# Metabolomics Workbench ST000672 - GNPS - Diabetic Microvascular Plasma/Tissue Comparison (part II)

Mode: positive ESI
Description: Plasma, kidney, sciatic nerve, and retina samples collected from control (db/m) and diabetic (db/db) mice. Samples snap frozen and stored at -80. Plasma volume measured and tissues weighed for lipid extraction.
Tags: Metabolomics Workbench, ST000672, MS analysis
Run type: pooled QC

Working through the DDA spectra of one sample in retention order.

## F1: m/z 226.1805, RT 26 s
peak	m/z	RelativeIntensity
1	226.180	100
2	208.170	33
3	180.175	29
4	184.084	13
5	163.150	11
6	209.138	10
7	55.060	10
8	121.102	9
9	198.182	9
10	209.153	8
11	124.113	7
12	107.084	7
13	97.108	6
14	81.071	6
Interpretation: Composition C13H24NO2+; not identified further. Confidence 0.98.

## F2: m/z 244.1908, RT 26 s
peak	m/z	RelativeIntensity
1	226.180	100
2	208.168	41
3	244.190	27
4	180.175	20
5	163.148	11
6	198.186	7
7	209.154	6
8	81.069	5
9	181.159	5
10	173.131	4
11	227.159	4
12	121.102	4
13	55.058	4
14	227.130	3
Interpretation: C13H26NO3+; most likely C13H25NO3 as [M+H]+. No structure assigned. Likely class: Fatty Acyls. Confidence 0.98.
Candidates for C13H25NO3 [M+H]+, with the chance of each: 13-amino-13-oxotridecanoic acid, NC(=O)CCCCCCCCCCCC(=O)O (in silico), p=0.21 | not listed, p=0.79

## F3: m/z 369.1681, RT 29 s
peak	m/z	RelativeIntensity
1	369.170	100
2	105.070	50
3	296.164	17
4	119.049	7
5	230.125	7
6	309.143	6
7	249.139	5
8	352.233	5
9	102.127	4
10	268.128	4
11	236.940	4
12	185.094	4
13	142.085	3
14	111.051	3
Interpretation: Composition C22H25O5+; not identified further. Another ion of the same compound would help confirm this. Confidence 0.93.

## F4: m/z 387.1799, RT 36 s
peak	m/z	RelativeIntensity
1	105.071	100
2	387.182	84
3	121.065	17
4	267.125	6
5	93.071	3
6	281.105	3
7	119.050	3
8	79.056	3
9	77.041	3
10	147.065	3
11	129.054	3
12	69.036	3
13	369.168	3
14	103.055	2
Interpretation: Composition C22H27O6+; not identified further. Confidence 0.99.

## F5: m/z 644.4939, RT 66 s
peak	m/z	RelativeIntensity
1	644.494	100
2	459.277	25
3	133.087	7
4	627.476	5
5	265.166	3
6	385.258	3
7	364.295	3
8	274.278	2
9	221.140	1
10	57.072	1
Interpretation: C32H70NO11+; most likely C32H66O11 as [M+NH4]+. No structure assigned. Confidence 0.90.
Candidates for C32H66O11 [M+NH4]+, with the chance of each: CCCCCCCCCCCCOCCOCCOCCOCCOCCOCCOCCOCCOCCOCCO, p=0.18 | CCCCCCCCCCC(C)OCCOCCOCCOCCOCCOCCOCCOCCOCCOCCO (in silico), p=0.03 | not listed, p=0.79

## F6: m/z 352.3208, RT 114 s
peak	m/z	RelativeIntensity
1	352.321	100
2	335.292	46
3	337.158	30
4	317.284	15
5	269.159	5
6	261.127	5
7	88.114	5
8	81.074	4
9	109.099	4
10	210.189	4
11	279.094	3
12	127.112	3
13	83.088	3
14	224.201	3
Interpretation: Composition C22H42NO2+; not identified further. Confidence 0.92.

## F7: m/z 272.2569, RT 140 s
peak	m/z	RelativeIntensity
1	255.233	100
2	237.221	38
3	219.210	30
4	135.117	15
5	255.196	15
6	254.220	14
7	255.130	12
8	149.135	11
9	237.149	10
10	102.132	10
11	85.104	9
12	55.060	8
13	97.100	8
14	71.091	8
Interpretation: Composition C16H34NO2+; not identified further. Confidence 1.00.

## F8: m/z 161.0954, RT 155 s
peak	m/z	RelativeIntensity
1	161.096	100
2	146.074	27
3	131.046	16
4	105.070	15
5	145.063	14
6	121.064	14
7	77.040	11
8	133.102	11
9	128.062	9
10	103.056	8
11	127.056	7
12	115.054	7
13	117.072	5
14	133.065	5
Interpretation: Composition C11H13O+; not identified further. Confidence 1.00.

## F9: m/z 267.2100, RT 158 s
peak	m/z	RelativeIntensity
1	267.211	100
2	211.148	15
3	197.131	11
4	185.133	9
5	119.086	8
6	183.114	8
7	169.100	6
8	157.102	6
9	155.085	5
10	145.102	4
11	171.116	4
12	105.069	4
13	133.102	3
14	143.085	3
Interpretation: Composition C20H27+; not identified further. Confidence 1.00.

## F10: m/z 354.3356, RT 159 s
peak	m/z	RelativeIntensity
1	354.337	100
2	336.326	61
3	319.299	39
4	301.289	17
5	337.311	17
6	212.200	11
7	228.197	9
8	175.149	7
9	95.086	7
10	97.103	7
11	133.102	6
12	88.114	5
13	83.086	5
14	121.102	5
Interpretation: Composition C22H44NO2+; not identified further. Confidence 1.00.

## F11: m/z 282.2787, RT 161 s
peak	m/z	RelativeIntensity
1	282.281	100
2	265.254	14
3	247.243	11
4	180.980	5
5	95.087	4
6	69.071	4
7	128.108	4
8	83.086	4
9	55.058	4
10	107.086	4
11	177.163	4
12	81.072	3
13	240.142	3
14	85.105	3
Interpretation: Composition C18H36NO+; not identified further. Confidence 1.00.

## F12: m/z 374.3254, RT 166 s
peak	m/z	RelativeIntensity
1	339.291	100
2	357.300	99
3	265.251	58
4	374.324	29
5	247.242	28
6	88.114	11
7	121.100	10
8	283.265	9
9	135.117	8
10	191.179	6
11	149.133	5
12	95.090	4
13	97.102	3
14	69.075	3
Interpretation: Composition C21H44NO4+; not identified further. Confidence 1.00.

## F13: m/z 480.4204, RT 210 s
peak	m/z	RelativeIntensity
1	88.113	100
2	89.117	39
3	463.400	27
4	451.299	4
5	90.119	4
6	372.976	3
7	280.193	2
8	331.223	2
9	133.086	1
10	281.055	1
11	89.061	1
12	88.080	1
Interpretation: Composition C26H58NO6+; not identified further. Likely class: Organooxygen compounds. Confidence 0.95.

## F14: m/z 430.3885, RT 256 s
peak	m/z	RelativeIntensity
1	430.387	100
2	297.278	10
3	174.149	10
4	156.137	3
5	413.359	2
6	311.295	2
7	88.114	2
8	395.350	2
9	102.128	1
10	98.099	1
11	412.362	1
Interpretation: C25H52NO4+; most likely C25H51NO4 as [M+H]+. No structure assigned. Likely class: Fatty Acyls. Confidence 0.94.
Candidates for C25H51NO4 [M+H]+, with the chance of each: CCCCCCCCCCCCCCCC(=O)OC(C)CN(CC(C)O)CC(C)O (in silico), p=0.17 | not listed, p=0.83

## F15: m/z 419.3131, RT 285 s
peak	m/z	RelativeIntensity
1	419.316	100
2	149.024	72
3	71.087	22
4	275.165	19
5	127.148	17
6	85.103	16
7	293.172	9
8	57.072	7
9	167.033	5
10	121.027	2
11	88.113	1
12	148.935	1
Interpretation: Composition C26H43O4+; not identified further. Confidence 0.99.

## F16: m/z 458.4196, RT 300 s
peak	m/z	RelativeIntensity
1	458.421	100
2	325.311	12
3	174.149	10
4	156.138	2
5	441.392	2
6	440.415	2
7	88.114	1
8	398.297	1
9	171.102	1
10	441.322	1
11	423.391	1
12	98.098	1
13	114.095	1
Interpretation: Composition C27H56NO4+; not identified further. Likely class: Fatty Acyls. Confidence 0.99.

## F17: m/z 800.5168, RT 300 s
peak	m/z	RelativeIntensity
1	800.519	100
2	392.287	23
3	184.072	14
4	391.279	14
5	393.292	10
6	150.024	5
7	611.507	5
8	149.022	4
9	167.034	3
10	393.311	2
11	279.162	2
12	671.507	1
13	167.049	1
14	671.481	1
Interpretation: phosphatidylcholine; PC 38:9; C46H74NO8P; [M+H]+.

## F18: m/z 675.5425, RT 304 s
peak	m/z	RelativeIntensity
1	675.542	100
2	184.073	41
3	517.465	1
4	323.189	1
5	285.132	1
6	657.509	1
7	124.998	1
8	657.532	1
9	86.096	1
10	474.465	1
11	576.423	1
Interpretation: [M+H]+ of SM 32:1;O2, C37H75N2O6P (rule-based lipid annotation).

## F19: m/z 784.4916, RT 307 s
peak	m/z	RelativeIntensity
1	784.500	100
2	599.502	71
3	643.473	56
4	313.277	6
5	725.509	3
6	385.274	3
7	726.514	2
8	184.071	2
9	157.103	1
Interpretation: phosphatidylethanolamine; PE 40:10; C45H70NO8P; [M+H]+. Sum composition; the individual chains are not resolved.

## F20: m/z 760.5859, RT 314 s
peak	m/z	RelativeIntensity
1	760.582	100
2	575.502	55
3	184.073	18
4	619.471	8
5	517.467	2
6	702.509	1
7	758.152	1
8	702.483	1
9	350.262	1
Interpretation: Lipid PC 34:1 (C42H82NO8P, [M+H]+); chains and positions are not fixed. Confidence 0.92.

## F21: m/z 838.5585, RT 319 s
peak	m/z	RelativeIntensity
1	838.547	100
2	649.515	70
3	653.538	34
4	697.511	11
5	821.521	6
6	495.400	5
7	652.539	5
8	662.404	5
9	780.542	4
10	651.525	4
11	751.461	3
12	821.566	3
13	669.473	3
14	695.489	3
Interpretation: Composition C46H81NO10P+; not identified further. Confidence 0.97.

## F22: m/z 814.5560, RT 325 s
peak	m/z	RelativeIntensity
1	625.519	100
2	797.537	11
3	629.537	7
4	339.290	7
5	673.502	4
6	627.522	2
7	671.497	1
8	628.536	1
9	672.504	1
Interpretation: PG 38:5, C44H77O10P, [M+NH4]+; phosphatidylglycerol (or its isomer BMP) by its class-specific fragments.

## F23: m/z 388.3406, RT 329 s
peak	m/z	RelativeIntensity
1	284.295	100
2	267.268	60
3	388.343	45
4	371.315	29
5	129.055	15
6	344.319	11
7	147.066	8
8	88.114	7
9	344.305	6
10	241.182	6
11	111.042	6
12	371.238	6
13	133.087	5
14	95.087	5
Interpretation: Composition C22H46NO4+; not identified further. Confidence 0.97.

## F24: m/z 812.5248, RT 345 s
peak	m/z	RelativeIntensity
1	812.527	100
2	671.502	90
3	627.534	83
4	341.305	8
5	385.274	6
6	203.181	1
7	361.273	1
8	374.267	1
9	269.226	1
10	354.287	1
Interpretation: Level 3: PE 42:10 | C47H74NO8P | [M+H]+.

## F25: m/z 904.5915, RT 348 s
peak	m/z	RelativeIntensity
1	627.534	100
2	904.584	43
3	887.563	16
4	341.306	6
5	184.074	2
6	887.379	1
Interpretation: [M+NH4]+ of PI 38:4, C47H83O13P (rule-based lipid annotation).

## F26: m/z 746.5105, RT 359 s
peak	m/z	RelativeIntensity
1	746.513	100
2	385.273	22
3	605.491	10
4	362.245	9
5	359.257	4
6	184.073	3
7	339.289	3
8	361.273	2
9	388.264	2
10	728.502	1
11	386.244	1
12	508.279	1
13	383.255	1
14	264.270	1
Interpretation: Composition C43H73NO7P+; not identified further. Confidence 0.97.

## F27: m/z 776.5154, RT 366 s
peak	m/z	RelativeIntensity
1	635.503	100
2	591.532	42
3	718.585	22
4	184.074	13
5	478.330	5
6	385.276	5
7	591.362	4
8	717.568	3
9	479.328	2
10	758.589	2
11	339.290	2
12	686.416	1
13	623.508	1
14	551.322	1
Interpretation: Composition C44H75NO8P+; not identified further. Confidence 0.97.

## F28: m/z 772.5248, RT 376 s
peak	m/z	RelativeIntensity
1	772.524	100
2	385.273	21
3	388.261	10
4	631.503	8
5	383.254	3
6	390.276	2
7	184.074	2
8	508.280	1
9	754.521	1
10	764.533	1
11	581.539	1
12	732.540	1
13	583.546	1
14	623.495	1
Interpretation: Composition C45H75NO7P+; not identified further. Likely class: Glycerophospholipids. Confidence 1.00.

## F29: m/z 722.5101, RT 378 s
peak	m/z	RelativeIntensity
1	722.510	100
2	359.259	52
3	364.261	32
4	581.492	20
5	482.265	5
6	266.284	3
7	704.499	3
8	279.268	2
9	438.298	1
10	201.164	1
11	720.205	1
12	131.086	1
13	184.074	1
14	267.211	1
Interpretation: C41H73NO7P+; most likely C41H72NO7P as [M+H]+. No structure assigned. Likely class: Glycerophospholipids. Confidence 0.99.

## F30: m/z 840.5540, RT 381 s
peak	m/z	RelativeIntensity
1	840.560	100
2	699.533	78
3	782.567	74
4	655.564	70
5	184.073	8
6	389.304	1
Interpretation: Level 4: C49H79NO8P+.

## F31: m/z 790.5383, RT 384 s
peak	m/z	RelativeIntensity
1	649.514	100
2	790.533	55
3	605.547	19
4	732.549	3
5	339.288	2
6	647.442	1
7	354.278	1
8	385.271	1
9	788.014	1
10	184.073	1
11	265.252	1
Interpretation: Level 3: PE 40:7 | C45H76NO8P | [M+H]+. Sum composition; the individual chains are not resolved.

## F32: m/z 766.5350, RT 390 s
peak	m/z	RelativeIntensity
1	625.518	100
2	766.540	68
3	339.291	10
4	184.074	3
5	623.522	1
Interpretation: Composition C43H77NO8P+; not identified further. Confidence 1.00.

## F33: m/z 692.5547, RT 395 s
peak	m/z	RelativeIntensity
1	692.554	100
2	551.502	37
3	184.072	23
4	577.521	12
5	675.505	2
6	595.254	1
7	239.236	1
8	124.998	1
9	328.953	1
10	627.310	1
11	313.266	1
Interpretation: Level 3: PC O-30:0 | C38H78NO7P | [M+H]+.
